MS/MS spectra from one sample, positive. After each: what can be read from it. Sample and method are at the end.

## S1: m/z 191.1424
strong (>30%): 133.1010 [C10H13+ (C3H6O lost)] 191.1426 [C13H19O+ precursor]
medium (5-30%): 69.0334 [C4H5O+] 107.0853 [C8H11+ (C5H8O lost)] 109.1009 [C8H13+ (C5H6O lost)] 121.1010 [C9H13+ (C4H6O lost)] 131.0853 [C10H11+ (C3H8O lost)] 135.0802 [C9H11O+ (C4H8 lost)] 135.1165 [C10H15+ (C3H4O lost)] 137.0958 [C9H13O+ (C4H6 lost)] 145.1009 [C11H13+ (C2H6O lost)] 147.1166 [C11H15+ (C2H4O lost)] 149.0958 [C10H13O+ (C3H6 lost)] 149.1322 [C11H17+ (C2H2O lost)] 159.1165 [C12H15+ (CH4O lost)] 161.1321 [C12H17+ (CH2O lost)] 163.1115 [C11H15O+ (C2H4 lost)] 163.1478 [C12H19+ (CO lost)] 173.0956 173.1322 [C13H17+ (H2O lost)]
weak (<5%): 69.0698 [C5H9+] 81.0696 [C6H9+] 93.0698 [C7H9+ (C6H10O lost)] 95.0854 [C7H11+ (C6H8O lost)] 105.0696 [C8H9+ (C5H10O lost)] 119.0854 [C9H11+ (C4H8O lost)] 121.0645 [C8H9O+ (C5H10 lost)] 163.0753
Annotation: Composition C13H19O+; not identified further. Confidence 1.00. Observed at 922 s.

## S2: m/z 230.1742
strong (>30%): 130.0860 [C6H12NO2+] 212.1640 [C12H22NO2+ (H2O lost)]
medium (5-30%): 69.0697 [C5H9+] 83.0854 [C6H11+] 85.0646 [C5H9O+] 96.0888 131.0700 [C6H11O3+ (C6H13N lost)] 148.0964 [C6H14NO3+ (C6H10 lost)] 149.1323 [C11H17+ (CH7NO3 lost)] 166.1587 [C11H20N+ (CH2O2 + H2O lost)] 167.1426 [C11H19O+ (CH5NO2 lost)] 184.1693 [C11H22NO+ (CH2O2 lost)] 198.0590 202.1543 203.8889 212.0701 213.0907 230.1743 [C12H24NO3+ precursor]
weak (<5%): 55.0544 [C4H7+] 87.0803 [C5H11O+] 91.9645 159.1163 [C12H15+ (H9NO3 lost)] 173.1350
Annotation: Likely formula C12H23NO3 ([M+H]+, ion C12H24NO3+). Confidence 0.95. Observed at 972 s.
Candidates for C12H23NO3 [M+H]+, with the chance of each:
  N-cyclohexyl-2,4-dihydroxy-3,3-dimethylbutanamide, CC(C)(CO)C(O)C(=O)NC1CCCCC1: 0.25
  not listed: 0.75

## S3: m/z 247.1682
strong (>30%): 173.0958 [C12H13O+ (C4H10O lost)] 187.1477 [C14H19+ (C2H4O2 lost)] 205.1583 [C14H21O+ (C2H2O lost)] 247.1685 [C16H23O2+ precursor]
medium (5-30%): 119.0856 [C9H11+] 145.1010 [C11H13+] 147.1165 [C11H15+] 159.1165 [C12H15+ (C4H8O2 lost)] 161.0957 [C11H13O+ (C5H10O lost)] 173.1318 [C13H17+ (C3H6O2 lost)] 185.1320 [C14H17+ (C2H6O2 lost)] 187.1114 [C13H15O+ (C3H8O lost)] 189.1264 [C13H17O+ (C3H6O lost)] 191.1063 [C12H15O2+ (C4H8 lost)] 201.1269 [C14H17O+ (C2H6O lost)] 201.1634 [C15H21+ (CH2O2 lost)] 203.1429 [C14H19O+ (C2H4O lost)] 204.1505 [C14H20O+•] 205.1220 [C13H17O2+ (C3H6 lost)] 219.1373 [C14H19O2+ (C2H4 lost)] 229.0855 229.1219 229.1580 [C16H21O+ (H2O lost)]
weak (<5%): 109.1011 [C8H13+] 121.1011 [C9H13+] 133.1008 [C10H13+] 177.0905 [C11H13O2+ (C5H10 lost)] 211.1473 [C16H19+ (2 H2O lost)]
Annotation: Composition C16H23O2+; not identified further. Confidence 0.99. Observed at 976 s.

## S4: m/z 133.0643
strong (>30%): 105.0697 [C8H9+ (CO lost)] 133.0645 [C9H9O+ precursor]
medium (5-30%): 91.0541 [C7H7+ (C2H2O lost)] 105.0030 131.0853
weak (<5%): 55.0543 66.0073 81.0629 86.9925 88.0214 89.0594 90.9473 93.0695 104.9630 118.9670 119.0189 120.9025 130.0278
Annotation: Composition C9H9O+; not identified further. Possibly formed in the source. Confidence 0.96. Observed at 890 s.

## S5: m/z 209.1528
strong (>30%): 151.1115 [C10H15O+ (C3H6O lost)] 191.1427 [C13H19O+ (H2O lost)] 209.1532 [C13H21O2+ precursor]
medium (5-30%): 59.0492 [C3H7O+] 71.0490 [C4H7O+] 81.0697 [C6H9+] 83.0490 [C5H7O+] 89.0596 93.0697 [C7H9+] 95.0853 [C7H11+] 103.0751 [C5H11O2+] 107.0854 [C8H11+] 109.1010 [C8H13+] 121.0644 [C8H9O+ (C5H12O lost)] 121.1010 [C9H13+ (C4H8O2 lost)] 133.1011 [C10H13+ (C3H8O2 lost)] 135.0802 [C9H11O+ (C4H10O lost)] 135.1167 [C10H15+ (C3H6O2 lost)] 139.1115 [C9H15O+ (C4H6O lost)] 147.0800 [C10H11O+ (C3H10O lost)] 149.0959 [C10H13O+ (C3H8O lost)] 149.1324 [C11H17+ (C2H4O2 lost)] 163.1113 [C11H15O+ (C2H6O lost)] 163.1478 [C12H19+ (CH2O2 lost)] 167.1058 [C10H15O2+ (C3H6 lost)] 173.1322 [C13H17+ (2 H2O lost)] 191.0701 191.1062
Annotation: Composition C13H21O2+; not identified further. Confidence 1.00. Observed at 893 s.

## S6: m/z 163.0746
strong (>30%): 105.0333 [C7H5O+ (C3H6O lost)] 163.0749 [C10H11O2+ precursor]
weak (<5%): 91.0541 93.0697 95.0854 107.0854 [C8H11+ (C2O2 lost)] 116.9717 117.0695 121.0647 121.1008 130.9792 133.0280 [C8H5O2+ (C2H6 lost)] 135.0438 [C8H7O2+ (C2H4 lost)] 135.0803 135.1164 145.1007
Annotation: Composition C10H11O2+; not identified further. Confidence 1.00. Observed at 988 s.
Candidates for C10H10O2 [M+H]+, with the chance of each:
  Allyl benzoate, C=CCOC(=O)c1ccccc1: 0.34
  Benzoylacetone, CC(=O)CC(=O)c1ccccc1: 0.10
  cyclopropyl benzoate, O=C(OC1CC1)c1ccccc1: 0.06
  not listed: 0.50

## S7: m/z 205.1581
strong (>30%): 205.1582 [C14H21O+ precursor]
medium (5-30%): 159.1165 [C12H15+ (C2H6O lost)]
weak (<5%): 71.0602 81.0696 [C6H9+] 87.0439 93.0697 [C7H9+] 95.0856 [C7H11+] 107.0853 [C8H11+ (C6H10O lost)] 109.0647 [C7H9O+ (C7H12 lost)] 119.0854 [C9H11+ (C5H10O lost)] 121.0644 [C8H9O+ (C6H12 lost)] 121.1010 [C9H13+ (C5H8O lost)] 131.0852 [C10H11+ (C4H10O lost)] 135.0802 [C9H11O+ (C5H10 lost)] 135.1165 [C10H15+ (C4H6O lost)] 145.1009 [C11H13+ (C3H8O lost)] 147.1163 [C11H15+ (C3H6O lost)] 149.0229 149.0959 [C10H13O+ (C4H8 lost)] 159.0803 161.1322 [C12H17+ (C2H4O lost)] 163.0748 163.1114 [C11H15O+ (C3H6 lost)] 177.0909 177.1270 [C12H17O+ (C2H4 lost)] 187.0753 187.1113 187.1473 [C14H19+ (H2O lost)]
Annotation: Composition C14H21O+; not identified further. Confidence 1.00. Observed at 947 s.

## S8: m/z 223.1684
strong (>30%): 205.1582 [C14H21O+ (H2O lost)]
medium (5-30%): 135.0803 [C9H11O+ (C5H12O lost)] 163.1116 [C11H15O+ (C3H8O lost)] 167.0699 177.1270 [C12H17O+ (C2H6O lost)] 205.1219 223.1681 [C14H23O2+ precursor]
weak (<5%): 59.0492 [C3H7O+] 69.0334 83.0855 89.0596 95.0855 [C7H11+] 107.0854 109.1007 121.0647 121.1008 135.1164 137.0959 139.0753 [C8H11O2+ (C6H12 lost)] 145.1013 147.1165 149.0961 [C10H13O+ (C4H10O lost)] 159.1166 [C12H15+ (C2H8O2 lost)] 165.0908 181.1219 187.1476 191.1040 205.0853
Annotation: Likely formula C14H22O2 ([M+H]+, ion C14H23O2+). Confidence 0.83. Observed at 913 s.

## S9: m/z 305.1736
strong (>30%): 177.1270 [C12H17O+] 181.0854 [C10H13O3+] 245.1529 [C16H21O2+ (C2H4O2 lost)] 287.1632 [C18H23O3+ (H2O lost)] 305.1727 [C18H25O4+ precursor]
medium (5-30%): 109.0647 [C7H9O+] 137.0593 [C8H9O2+] 137.0959 [C9H13O+] 147.1164 [C11H15+] 151.0751 [C9H11O2+] 159.1168 [C12H15+] 163.0748 [C10H11O2+] 175.1110 [C12H15O+] 179.1057 [C11H15O2+] 201.1270 [C14H17O+] 203.0334 205.1219 [C13H17O2+] 217.1582 [C15H21O+ (C3H4O3 lost)] 219.1372 [C14H19O2+ (C4H6O2 lost)] 227.1425 [C16H19O+ (C2H6O3 lost)] 241.1582 [C17H21O+ (CH2O2 + H2O lost)] 245.0800 247.1324 [C15H19O3+ (C3H6O lost)] 259.0956 259.1321 [C16H19O3+ (C2H6O lost)] 259.1683 [C17H23O2+ (CH2O2 lost)] 269.1531 [C18H21O2+ (2 H2O lost)] 287.1267
Annotation: Composition C18H25O4+; not identified further. Confidence 1.00. Observed at 917 s.

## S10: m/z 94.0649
strong (>30%): 94.0650 [C6H8N+ precursor]
medium (5-30%): 66.0463
weak (<5%): 65.0385 [C5H5+ (CH3N lost)] 92.0573
Annotation: Composition C6H8N+; not identified further. Class: Benzene and substituted derivatives. Confidence 1.00. Observed at 961 s.

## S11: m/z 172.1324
strong (>30%): 154.1222 [C9H16NO+ (H2O lost)] 172.1327 [C9H18NO2+ precursor]
medium (5-30%): 56.0495 [C3H6N+] 68.0494 [C4H6N+] 69.0697 [C5H9+] 72.0442 [C3H6NO+] 89.0706 90.0741 109.1009 [C8H13+ (CH5NO2 lost)] 154.0328 158.0167
weak (<5%): 67.0541 80.0494 84.0886 86.0598 87.9587 93.0697 95.0853 [C7H11+ (C2H7NO2 lost)] 111.1166 119.0851 [C9H11+ (2 H2O + NH3 lost)] 124.0751 125.0830 126.0915 136.1115 137.0958 [C9H13O+ (H2O + NH3 lost)] 154.0942
Annotation: Likely formula C9H17NO2 ([M+H]+, ion C9H18NO2+). Confidence 0.73. Observed at 894 s.

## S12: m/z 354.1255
strong (>30%): 253.0787 [C15H13N2S+] 354.1258 [C19H20N3O2S+ precursor]
medium (5-30%): 84.0806 [C5H10N+] 221.1066 [C15H13N2+] 279.0942 [C17H15N2S+ (C2H5NO2 lost)] 306.1592 [C19H20N3O+ (OS lost)] 312.1156 [C17H18N3OS+ (C2H2O lost)]
weak (<5%): 59.0491 86.0597 122.8615 125.0957 128.0703 169.1218 210.0363 [C13H8NS+] 216.9590 225.9221 226.1299 227.0630 [C13H11N2S+] 264.1486 [C17H18N3+ (C2H2O2S lost)] 319.1537
Annotation: Likely formula C19H19N3O2S ([M+H]+, ion C19H20N3O2S+). Class: Benzothiazepines. Confidence 0.96. Observed at 921 s.
Candidates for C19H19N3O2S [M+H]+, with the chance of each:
  O=C(O)CN1CCN(C2=Nc3ccccc3Sc3ccccc32)CC1 (in silico): 0.22
  not listed: 0.78

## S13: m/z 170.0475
strong (>30%): 152.0372 [C4H10NO3S+ (H2O lost)] 170.0477 [C4H12NO4S+ precursor]
medium (5-30%): 70.0650 [C4H8N+ (H4O4S lost)] 108.0110 [C2H6NO2S+ (C2H6O2 lost)]
weak (<5%): 52.9122 56.0496 68.0603 115.8447 126.0218 134.0267 [C4H8NO2S+ (2 H2O lost)] 138.1277 140.0705 152.1065 153.0909
Annotation: Composition C4H12NO4S+; not identified further. Class: Organic sulfonic acids and derivatives. Confidence 1.00. Observed at 894 s.

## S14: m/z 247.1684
strong (>30%): 247.1684 [C16H23O2+ precursor]
medium (5-30%): 135.0803 [C9H11O+] 145.1007 [C11H13+] 159.1165 [C12H15+ (C4H8O2 lost)] 173.0958 [C12H13O+ (C4H10O lost)] 173.1323 [C13H17+ (C3H6O2 lost)] 187.1116 [C13H15O+ (C3H8O lost)] 187.1478 [C14H19+ (C2H4O2 lost)] 189.1270 [C13H17O+ (C3H6O lost)] 191.1064 [C12H15O2+ (C4H8 lost)] 201.1271 [C14H17O+ (C2H6O lost)] 204.1589 205.1220 [C13H17O2+ (C3H6 lost)] 205.1581 [C14H21O+ (C2H2O lost)] 229.0970 229.1217 229.1580 [C16H21O+ (H2O lost)]
weak (<5%): 59.0492 [C3H7O+] 119.0852 [C9H11+] 121.1009 [C9H13+] 133.1007 [C10H13+] 149.0956 [C10H13O+ (C6H10O lost)] 183.1167 [C14H15+ (C2H8O2 lost)] 185.1319 [C14H17+ (C2H6O2 lost)] 201.1633 [C15H21+ (CH2O2 lost)] 203.1425 [C14H19O+ (C2H4O lost)] 219.1372 [C14H19O2+ (C2H4 lost)] 229.0854
Annotation: Composition C16H23O2+; not identified further. Confidence 1.00. Observed at 946 s.

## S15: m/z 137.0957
strong (>30%): 137.0958 [C9H13O+ precursor]
medium (5-30%): 81.0698 [C6H9+ (C3H4O lost)] 95.0854 [C7H11+ (C2H2O lost)] 109.1010 [C8H13+ (CO lost)] 122.0723 [C8H10O+•]
weak (<5%): 67.0542 [C5H7+ (C4H6O lost)] 72.9369 90.9475 91.0541 [C7H7+ (C2H6O lost)] 92.0574 93.0697 [C7H9+ (C2H4O lost)] 95.0489 [C6H7O+ (C3H6 lost)] 104.8741 104.9632 109.0646 [C7H9O+ (C2H4 lost)] 118.9788 119.0852 [C9H11+ (H2O lost)] 122.9736 125.9804
Annotation: Composition C9H13O+; not identified further. Confidence 1.00. Observed at 921 s.

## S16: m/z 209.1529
strong (>30%): 165.1269 [C11H17O+ (C2H4O lost)] 209.1530 [C13H21O2+ precursor]
medium (5-30%): 59.0492 [C3H7O+] 69.0333 [C4H5O+] 81.0697 [C6H9+] 83.0489 [C5H7O+] 89.0595 93.0695 [C7H9+] 95.0854 [C7H11+] 103.0750 [C5H11O2+] 107.0852 [C8H11+] 109.0646 [C7H9O+] 109.1010 [C8H13+] 121.0645 [C8H9O+ (C5H12O lost)] 121.1008 [C9H13+ (C4H8O2 lost)] 123.0802 [C8H11O+ (C5H10O lost)] 125.0958 [C8H13O+ (C5H8O lost)] 135.0799 [C9H11O+ (C4H10O lost)] 135.1164 [C10H15+ (C3H6O2 lost)] 149.0956 [C10H13O+ (C3H8O lost)] 149.1321 [C11H17+ (C2H4O2 lost)] 151.1114 [C10H15O+ (C3H6O lost)] 153.0906 [C9H13O2+ (C4H8 lost)] 163.1478 [C12H19+ (CH2O2 lost)] 173.1320 [C13H17+ (2 H2O lost)] 191.1064 191.1425 [C13H19O+ (H2O lost)]
weak (<5%): 123.1164 [C9H15+ (C4H6O2 lost)]
Annotation: Composition C13H21O2+; not identified further. Confidence 1.00. Observed at 916 s.

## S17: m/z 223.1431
strong (>30%): 223.1433 [C12H19N2O2+ precursor]
medium (5-30%): 83.0853 [C6H11+] 98.0599 [C5H8NO+] 126.0910 [C7H12NO+ (C5H7NO lost)]
weak (<5%): 55.0543 [C4H7+] 59.0492 [C3H7O+] 81.0695 [C6H9+] 96.0441 [C5H6NO+] 107.0851 [C8H11+] 109.1010 [C8H13+] 119.0852 [C9H11+] 121.1009 [C9H13+] 135.1163 [C10H15+ (C2H4N2O2 lost)] 136.0753 [C8H10NO+ (C4H9NO lost)] 139.0750 [C8H11O2+ (C4H8N2 lost)] 139.1113 [C9H15O+ (C3H4N2O lost)] 149.0957 [C10H13O+ (C2H6N2O lost)] 150.0911 [C9H12NO+ (C3H7NO lost)] 159.1166 163.1114 [C11H15O+ (CH4N2O lost)] 167.0694 177.0907 [C11H13O2+ (CH6N2 lost)] 177.1269 178.1221 [C11H16NO+ (CH3NO lost)] 181.1220 [C11H17O2+ (CH2N2 lost)] 191.1044 205.1216 205.1582
Annotation: Composition C12H19N2O2+; not identified further. Confidence 0.98. Observed at 899 s.

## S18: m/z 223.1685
strong (>30%): 205.1583 [C14H21O+ (H2O lost)]
medium (5-30%): 59.0493 [C3H7O+] 83.0856 [C6H11+] 95.0853 [C7H11+] 97.0644 [C6H9O+] 107.0853 [C8H11+] 109.1011 [C8H13+] 121.1011 [C9H13+] 125.0959 [C8H13O+ (C6H10O lost)] 135.0800 [C9H11O+ (C5H12O lost)] 135.1162 [C10H15+ (C4H8O2 lost)] 139.0751 [C8H11O2+ (C6H12 lost)] 139.1115 [C9H15O+ (C5H8O lost)] 145.1009 [C11H13+ (C3H10O2 lost)] 147.1163 [C11H15+ (C3H8O2 lost)] 149.0961 [C10H13O+ (C4H10O lost)] 159.1165 [C12H15+ (C2H8O2 lost)] 163.1115 [C11H15O+ (C3H8O lost)] 165.0908 [C10H13O2+ (C4H10 lost)] 167.0853 167.1061 [C10H15O2+ (C4H8 lost)] 177.1269 [C12H17O+ (C2H6O lost)] 181.1219 [C11H17O2+ (C3H6 lost)] 187.1482 [C14H19+ (2 H2O lost)] 195.0803 195.1161 205.1220 223.1681 [C14H23O2+ precursor]
Annotation: Likely formula C14H22O2 ([M+H]+, ion C14H23O2+). Confidence 0.83. Observed at 947 s.

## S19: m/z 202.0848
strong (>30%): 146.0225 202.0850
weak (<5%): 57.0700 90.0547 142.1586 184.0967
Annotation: Likely formula C7H12ClN5 ([M+H]+, ion C7H13ClN5+). Confidence 0.93. Observed at 941 s.
Candidates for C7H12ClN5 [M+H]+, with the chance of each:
  Desethylterbuthylazine, CC(C)(C)Nc1nc(N)nc(Cl)n1: 0.13
  Simazine, CCN=c1nc(Cl)[nH]c(=NCC)[nH]1: 0.08
  not listed: 0.79

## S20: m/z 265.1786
strong (>30%): 205.1585 [C14H21O+ (C2H4O2 lost)] 247.1317 247.1683 [C16H23O2+ (H2O lost)] 265.1785 [C16H25O3+ precursor]
medium (5-30%): 105.0331 [C7H5O+] 107.0853 [C8H11+] 121.0645 [C8H9O+] 121.1009 [C9H13+] 131.0852 [C10H11+] 133.1009 [C10H13+] 137.0956 [C9H13O+] 145.1005 [C11H13+] 149.0958 [C10H13O+] 159.1165 [C12H15+] 161.0956 [C11H13O+] 163.1113 [C11H15O+] 173.1319 [C13H17+ (C3H8O3 lost)] 177.0906 [C11H13O2+ (C5H12O lost)] 179.1064 [C11H15O2+ (C5H10O lost)] 187.1111 [C13H15O+ (C3H10O2 lost)] 187.1473 [C14H19+ (C2H6O3 lost)] 191.1060 [C12H15O2+ (C4H10O lost)] 191.1429 [C13H19O+ (C3H6O2 lost)] 205.0849 205.1216 [C13H17O2+ (C3H8O lost)] 209.1165 [C12H17O3+ (C4H8 lost)] 219.1372 [C14H19O2+ (C2H6O lost)] 219.1736 [C15H23O+ (CH2O2 lost)]
Annotation: Composition C16H25O3+; not identified further. Confidence 0.99. Observed at 943 s.

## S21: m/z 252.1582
strong (>30%): 206.1534 [C13H20NO+ (CH2O2 lost)] 234.1479 [C14H20NO2+ (H2O lost)] 252.1585 [C14H22NO3+ precursor]
weak (<5%): 59.0491 220.0402 220.0507
Annotation: Likely formula C14H21NO3 ([M+H]+, ion C14H22NO3+). Confidence 0.93. Observed at 952 s.
Candidates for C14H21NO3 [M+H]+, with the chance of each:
  CC(C)CC(NCCc1ccc(O)cc1)C(=O)O: 0.10
  8-(5-hydroxy-6-methyl-2-pyridinyl)octanoic acid, Cc1nc(CCCCCCCC(=O)O)ccc1O: 0.06
  2-[(2-hydroxy-2-phenylethyl)amino]-4-methylpentanoic acid, CC(C)CC(NCC(O)c1ccccc1)C(=O)O: 0.05
  not listed: 0.79

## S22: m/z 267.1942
strong (>30%): 189.1633 [C14H21+ (C2H6O3 lost)] 231.1738 [C16H23O+ (2 H2O lost)] 249.1840 [C16H25O2+ (H2O lost)] 267.1946 [C16H27O3+ precursor]
medium (5-30%): 95.0854 [C7H11+] 107.0854 [C8H11+] 109.1011 [C8H13+] 119.0855 [C9H11+] 121.1010 [C9H13+] 133.1008 [C10H13+] 147.1162 [C11H15+] 149.1321 [C11H17+] 161.1322 [C12H17+] 163.1479 [C12H19+] 165.1271 [C11H17O+] 173.1323 [C13H17+ (C3H10O3 lost)] 175.1113 177.1635 [C13H21+ (C3H6O3 lost)] 189.1267 [C13H17O+ (C3H10O2 lost)] 191.1427 [C13H19O+ (C3H8O2 lost)] 203.1788 [C15H23+ (CH2O2 + H2O lost)] 207.1739 [C14H23O+ (C2H4O2 lost)] 213.1632 [C16H21+ (3 H2O lost)] 221.1532 [C14H21O2+ (C2H6O lost)] 221.1893 [C15H25O+ (CH2O2 lost)] 231.1376 249.1118 249.1478
Annotation: Composition C16H27O3+; not identified further. Confidence 1.00. Observed at 955 s.

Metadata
Acquired on: Q Exactive HF
Preparation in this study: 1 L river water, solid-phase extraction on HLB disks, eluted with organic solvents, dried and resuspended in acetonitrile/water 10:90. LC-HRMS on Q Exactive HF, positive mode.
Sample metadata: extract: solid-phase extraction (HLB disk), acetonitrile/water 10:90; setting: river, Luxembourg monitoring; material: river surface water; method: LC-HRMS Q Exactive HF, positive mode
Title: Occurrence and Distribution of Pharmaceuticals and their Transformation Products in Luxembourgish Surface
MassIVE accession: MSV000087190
